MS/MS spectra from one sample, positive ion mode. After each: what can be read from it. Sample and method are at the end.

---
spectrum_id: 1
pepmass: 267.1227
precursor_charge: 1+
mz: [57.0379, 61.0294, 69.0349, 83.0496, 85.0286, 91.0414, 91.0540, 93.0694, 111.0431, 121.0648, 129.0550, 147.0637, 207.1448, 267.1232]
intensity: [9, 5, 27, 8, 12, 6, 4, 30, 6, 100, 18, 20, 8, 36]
assignment: [null, "C2H5O2+", null, "C5H7O+ (loss of C9H12O4)", "C4H5O2+ (loss of C10H14O3)", null, "C7H7+ (loss of C7H12O5)", "C7H9+ (loss of C7H10O5)", "C6H7O2+ (loss of C8H12O3)", "C8H9O+ (loss of C6H10O4)", "C6H9O3+ (loss of C8H10O2)", "C6H11O4+ (loss of C8H8O)", null, "precursor"]
Annotation: Composition C14H19O5+; not identified further. tR 0.5 min.
Possible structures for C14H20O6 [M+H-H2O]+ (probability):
6% Cc1ccc(C2OC(CO)C(O)C(C(O)CO)O2)cc1
6% Cc1ccc(C2OCC(O)C(C(O)C(O)CO)O2)cc1
88% something else

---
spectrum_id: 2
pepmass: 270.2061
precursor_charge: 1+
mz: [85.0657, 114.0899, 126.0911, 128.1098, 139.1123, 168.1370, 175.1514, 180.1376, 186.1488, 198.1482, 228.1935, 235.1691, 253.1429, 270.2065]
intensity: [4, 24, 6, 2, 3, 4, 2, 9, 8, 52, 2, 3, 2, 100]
assignment: ["C5H9O+ (loss of C10H19NO2)", "C6H12NO+ (loss of C9H16O2)", "C7H12NO+ (loss of C8H16O2)", null, "C9H15O+ (loss of C6H13NO2)", "C10H18NO+ (loss of C5H10O2)", null, "C11H18NO+ (loss of C4H10O2)", "C10H20NO2+ (loss of C5H8O)", "C11H20NO2+ (loss of C4H8O)", null, "C15H23O2+ (loss of H2O + NH3)", null, "precursor"]
Annotation: Tentative composition C15H28NO3+. tR 0.5 min.

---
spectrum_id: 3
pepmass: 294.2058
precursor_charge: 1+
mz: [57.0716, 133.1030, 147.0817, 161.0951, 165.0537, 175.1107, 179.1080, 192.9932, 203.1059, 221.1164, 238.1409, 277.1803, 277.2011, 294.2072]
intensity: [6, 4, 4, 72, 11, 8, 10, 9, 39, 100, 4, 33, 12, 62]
assignment: [null, null, null, "C11H13O+ (loss of C6H15NO2)", "C9H9O3+ (loss of C8H19N)", "C12H15O+ (loss of C5H13NO2)", null, null, null, "C13H17O3+ (loss of C4H11N)", null, "C17H25O3+ (loss of NH3)", "C17H27NO2+•", "precursor"]
Annotation: Composition C17H28NO3+; not identified further. tR 0.9 min.

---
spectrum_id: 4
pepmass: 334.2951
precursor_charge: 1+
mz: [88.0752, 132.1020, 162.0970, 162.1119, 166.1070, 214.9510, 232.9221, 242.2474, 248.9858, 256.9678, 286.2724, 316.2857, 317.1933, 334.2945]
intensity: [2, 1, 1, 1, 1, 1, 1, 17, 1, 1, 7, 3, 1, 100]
assignment: ["C4H10NO+", "C6H14NO2+", null, "C7H16NO3+ (loss of C11H24O)", "C6H16NO4+ (loss of C12H24)", null, null, "C15H32NO+ (loss of C3H8O3)", null, null, "C17H36NO2+ (loss of CH4O2)", "C18H38NO3+ (loss of H2O)", null, "precursor"]
Annotation: Likely formula C18H39NO4 ([M+H]+, ion C18H40NO4+). tR 0.9 min.
Possible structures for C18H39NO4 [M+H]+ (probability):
12% CCCCCCCCCCCC[N+]([O-])(CCO)CCOCCO (in silico)
11% 3-[2,3-dihydroxypropyl(dodecyl)amino]propane-1,2-diol, CCCCCCCCCCCCN(CC(O)CO)CC(O)CO
77% something else

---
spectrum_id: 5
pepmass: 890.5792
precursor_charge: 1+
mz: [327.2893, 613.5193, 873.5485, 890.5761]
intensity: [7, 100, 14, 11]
assignment: ["C20H39O3+", null, "C46H82O13P+ (loss of NH3)", "precursor"]
Annotation: Composition C46H85NO13P+; not identified further. Likely class: Glycerophospholipids. tR 5.5 min.

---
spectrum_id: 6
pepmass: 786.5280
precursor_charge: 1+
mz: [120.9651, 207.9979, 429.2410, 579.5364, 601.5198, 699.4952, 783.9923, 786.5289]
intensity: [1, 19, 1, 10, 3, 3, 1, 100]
assignment: [null, "C3H8NNaO6P+", null, "C37H71O4+", "C39H69O4+ (loss of CH9NNaO6P)", null, null, "precursor"]
Annotation: Likely formula C40H78NO10P ([M+Na]+, ion C40H78NNaO10P+). Likely class: Glycerophospholipids. tR 6.3 min.

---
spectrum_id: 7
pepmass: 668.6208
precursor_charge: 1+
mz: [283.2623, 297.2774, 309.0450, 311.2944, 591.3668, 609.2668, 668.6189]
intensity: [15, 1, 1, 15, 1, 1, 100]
assignment: ["C18H35O2+", "C19H37O2+", null, "C20H39O2+", null, null, "precursor"]
Annotation: Composition C41H82NO5+; not identified further. tR 7.5 min.

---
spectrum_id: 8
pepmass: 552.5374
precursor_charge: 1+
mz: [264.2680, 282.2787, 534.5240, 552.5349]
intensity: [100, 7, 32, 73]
assignment: ["C18H34N+", "C18H36NO+", "C35H68NO2+ (loss of H2O)", "precursor"]
Annotation: Likely formula C35H69NO3 ([M+H]+, ion C35H70NO3+). tR 7.8 min.

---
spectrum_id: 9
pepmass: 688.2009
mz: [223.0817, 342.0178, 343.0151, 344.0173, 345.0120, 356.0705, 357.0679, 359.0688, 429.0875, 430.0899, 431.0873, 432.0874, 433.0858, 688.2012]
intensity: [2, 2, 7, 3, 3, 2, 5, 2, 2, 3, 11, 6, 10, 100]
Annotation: Unassigned. tR 8.1 min.

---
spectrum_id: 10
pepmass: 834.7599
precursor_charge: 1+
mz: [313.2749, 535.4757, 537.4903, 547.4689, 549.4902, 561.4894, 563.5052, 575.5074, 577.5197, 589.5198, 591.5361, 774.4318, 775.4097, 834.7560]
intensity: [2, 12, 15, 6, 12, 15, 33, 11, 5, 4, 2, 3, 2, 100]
assignment: [null, null, null, "C35H63O4+", null, "C36H65O4+", "C36H67O4+", null, "C37H69O4+", "C38H69O4+", "C38H71O4+", null, null, "precursor"]
Annotation: Composition C52H100NO6+; not identified further. Likely class: Glycerolipids. tR 10.3 min.

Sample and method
Material: lipid standards
Run type: standard
Dataset: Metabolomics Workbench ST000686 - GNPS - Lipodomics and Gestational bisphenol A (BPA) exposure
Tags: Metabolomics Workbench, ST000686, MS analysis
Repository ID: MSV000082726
